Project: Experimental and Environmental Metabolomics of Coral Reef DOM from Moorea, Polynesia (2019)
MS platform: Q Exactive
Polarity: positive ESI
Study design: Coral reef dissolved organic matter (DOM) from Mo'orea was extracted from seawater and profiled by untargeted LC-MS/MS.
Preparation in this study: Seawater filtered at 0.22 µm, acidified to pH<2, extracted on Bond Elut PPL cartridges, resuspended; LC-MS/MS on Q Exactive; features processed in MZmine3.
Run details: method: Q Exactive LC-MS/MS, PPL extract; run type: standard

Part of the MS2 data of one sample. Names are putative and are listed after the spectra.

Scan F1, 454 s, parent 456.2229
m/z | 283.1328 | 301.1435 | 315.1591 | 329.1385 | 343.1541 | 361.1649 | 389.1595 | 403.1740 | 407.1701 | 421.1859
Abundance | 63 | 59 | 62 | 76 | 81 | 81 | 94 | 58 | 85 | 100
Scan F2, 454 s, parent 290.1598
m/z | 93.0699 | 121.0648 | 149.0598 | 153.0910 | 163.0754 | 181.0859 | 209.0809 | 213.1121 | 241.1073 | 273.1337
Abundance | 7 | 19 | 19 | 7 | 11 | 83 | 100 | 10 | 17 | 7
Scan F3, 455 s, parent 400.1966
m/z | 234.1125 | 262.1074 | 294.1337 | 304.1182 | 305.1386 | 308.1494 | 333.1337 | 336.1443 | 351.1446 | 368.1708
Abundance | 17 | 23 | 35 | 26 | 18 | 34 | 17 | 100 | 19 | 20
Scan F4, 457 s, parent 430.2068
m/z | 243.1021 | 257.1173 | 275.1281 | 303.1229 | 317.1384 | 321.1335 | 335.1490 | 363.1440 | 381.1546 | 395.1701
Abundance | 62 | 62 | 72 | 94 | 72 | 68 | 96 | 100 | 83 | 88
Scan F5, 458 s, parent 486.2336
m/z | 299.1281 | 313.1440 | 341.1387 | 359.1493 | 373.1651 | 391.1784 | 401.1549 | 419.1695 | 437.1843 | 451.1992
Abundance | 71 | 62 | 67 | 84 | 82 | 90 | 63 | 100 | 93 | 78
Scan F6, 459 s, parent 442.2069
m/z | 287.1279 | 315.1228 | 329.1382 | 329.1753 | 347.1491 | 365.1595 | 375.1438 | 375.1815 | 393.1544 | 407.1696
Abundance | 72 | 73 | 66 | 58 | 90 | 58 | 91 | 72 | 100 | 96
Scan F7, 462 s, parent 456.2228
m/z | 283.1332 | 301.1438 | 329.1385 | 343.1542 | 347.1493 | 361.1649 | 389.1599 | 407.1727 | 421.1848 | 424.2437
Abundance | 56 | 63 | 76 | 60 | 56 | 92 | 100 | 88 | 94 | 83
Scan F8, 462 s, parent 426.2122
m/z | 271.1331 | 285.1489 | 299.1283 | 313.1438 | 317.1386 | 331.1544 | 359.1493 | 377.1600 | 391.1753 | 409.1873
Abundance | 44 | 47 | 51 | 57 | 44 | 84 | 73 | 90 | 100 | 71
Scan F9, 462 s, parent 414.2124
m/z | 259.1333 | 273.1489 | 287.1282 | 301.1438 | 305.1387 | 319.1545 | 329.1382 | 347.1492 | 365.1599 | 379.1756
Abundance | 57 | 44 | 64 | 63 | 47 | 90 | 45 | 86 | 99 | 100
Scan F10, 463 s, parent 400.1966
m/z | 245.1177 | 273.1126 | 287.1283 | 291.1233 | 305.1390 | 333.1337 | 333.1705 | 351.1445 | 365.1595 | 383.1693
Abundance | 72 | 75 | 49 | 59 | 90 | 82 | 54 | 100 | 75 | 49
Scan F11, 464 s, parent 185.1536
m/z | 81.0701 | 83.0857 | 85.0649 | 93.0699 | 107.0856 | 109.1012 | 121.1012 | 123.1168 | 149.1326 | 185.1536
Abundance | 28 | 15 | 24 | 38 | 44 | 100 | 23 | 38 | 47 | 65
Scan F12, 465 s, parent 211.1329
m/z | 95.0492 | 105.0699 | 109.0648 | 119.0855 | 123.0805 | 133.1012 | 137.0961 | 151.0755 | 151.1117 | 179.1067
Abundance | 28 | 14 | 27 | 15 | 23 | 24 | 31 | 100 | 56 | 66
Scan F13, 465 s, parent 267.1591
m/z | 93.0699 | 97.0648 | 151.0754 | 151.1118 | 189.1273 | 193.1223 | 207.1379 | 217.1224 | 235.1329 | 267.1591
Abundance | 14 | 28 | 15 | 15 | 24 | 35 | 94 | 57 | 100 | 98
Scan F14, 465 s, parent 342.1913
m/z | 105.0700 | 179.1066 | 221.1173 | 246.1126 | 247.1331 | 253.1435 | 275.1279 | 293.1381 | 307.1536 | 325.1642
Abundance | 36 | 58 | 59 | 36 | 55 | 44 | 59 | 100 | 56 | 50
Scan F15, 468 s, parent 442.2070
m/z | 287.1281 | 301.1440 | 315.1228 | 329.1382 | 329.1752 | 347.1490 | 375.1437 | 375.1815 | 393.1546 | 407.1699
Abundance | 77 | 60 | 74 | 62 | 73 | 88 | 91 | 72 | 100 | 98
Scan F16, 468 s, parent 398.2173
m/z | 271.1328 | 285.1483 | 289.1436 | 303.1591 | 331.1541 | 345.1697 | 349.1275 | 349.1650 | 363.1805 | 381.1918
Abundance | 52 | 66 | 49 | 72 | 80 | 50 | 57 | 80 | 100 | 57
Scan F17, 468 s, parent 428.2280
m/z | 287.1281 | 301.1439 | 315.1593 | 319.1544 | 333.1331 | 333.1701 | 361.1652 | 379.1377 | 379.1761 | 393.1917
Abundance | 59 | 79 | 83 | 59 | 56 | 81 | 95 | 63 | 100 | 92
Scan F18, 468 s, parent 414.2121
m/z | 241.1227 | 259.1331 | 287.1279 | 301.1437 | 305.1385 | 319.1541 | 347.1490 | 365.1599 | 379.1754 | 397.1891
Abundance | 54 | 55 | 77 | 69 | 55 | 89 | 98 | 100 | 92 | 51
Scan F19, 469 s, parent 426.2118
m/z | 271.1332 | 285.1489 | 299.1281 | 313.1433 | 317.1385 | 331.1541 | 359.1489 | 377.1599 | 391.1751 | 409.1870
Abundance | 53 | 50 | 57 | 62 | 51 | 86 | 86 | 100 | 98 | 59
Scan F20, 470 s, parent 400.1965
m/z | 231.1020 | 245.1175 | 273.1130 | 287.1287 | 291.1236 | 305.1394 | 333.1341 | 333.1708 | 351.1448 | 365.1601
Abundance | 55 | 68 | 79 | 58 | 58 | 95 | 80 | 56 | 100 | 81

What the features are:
F1 (456.2229): C22H34NO9+; most likely C22H30O9 as [M+NH4]+. No structure assigned.
F2 (290.1598): C13H24NO6+; most likely C13H20O6 as [M+NH4]+. No structure assigned.
Candidates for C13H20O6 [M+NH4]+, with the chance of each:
trimethyl hept-4-ene-1,1,7-tricarboxylate, COC(=O)CCC=CCCC(C(=O)OC)C(=O)OC, p=11%
C=C(C(=O)OC)C(CCCCC(=O)OC)C(=O)OC (in silico), p=3%
other, p=86%
F3 (400.1966): Composition C19H30NO8+; not identified further.
F4 (430.2068): C20H32NO9+; most likely C20H28O9 as [M+NH4]+. No structure assigned.
F5 (486.2336): C23H36NO10+; most likely C23H32O10 as [M+NH4]+. No structure assigned.
F6 (442.2069): C21H32NO9+; most likely C21H28O9 as [M+NH4]+. No structure assigned. Confidence 0.95.
F7 (456.2228): Composition C22H34NO9+; not identified further.
F8 (426.2122): C21H32NO8+; most likely C21H28O8 as [M+NH4]+. No structure assigned.
F9 (414.2124): C20H32NO8+; most likely C20H28O8 as [M+NH4]+. No structure assigned. Confidence 0.97.
F10 (400.1966): C19H30NO8+; most likely C19H26O8 as [M+NH4]+. No structure assigned. Confidence 0.99.
F11 (185.1536): C11H21O2+; most likely C11H20O2 as [M+H]+. No structure assigned. Confidence 0.90.
F12 (211.1329): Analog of Methyl jasmonate (CCC=CCC1C(=O)CCC1CC(=O)OC); mass difference -14.0157, -CH2. Ion C12H19O3+, neutral C12H18O3. Treat the relationship as a lead only.
F13 (267.1591): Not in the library, but it fragments like Methyl jasmonate (CCC=CCC1C(=O)CCC1CC(=O)OC) offset by +42.0106 = +C2H2O. Likely C15H22O4, observed as [M+H]+. The scaffold is a hypothesis.
F14 (342.1913): Composition C17H28NO6+; not identified further. Confidence 0.98.
F15 (442.2070): C21H32NO9+; most likely C21H28O9 as [M+NH4]+. No structure assigned.
F16 (398.2173): C20H32NO7+; most likely C20H28O7 as [M+NH4]+. No structure assigned. Confidence 0.98.
F17 (428.2280): C21H34NO8+; most likely C21H30O8 as [M+NH4]+. No structure assigned. Confidence 0.96.
F18 (414.2121): C20H32NO8+; most likely C20H28O8 as [M+NH4]+. No structure assigned. Confidence 0.98.
F19 (426.2118): C21H32NO8+; most likely C21H28O8 as [M+NH4]+. No structure assigned. Confidence 0.93.
F20 (400.1965): Composition C19H30NO8+; not identified further.
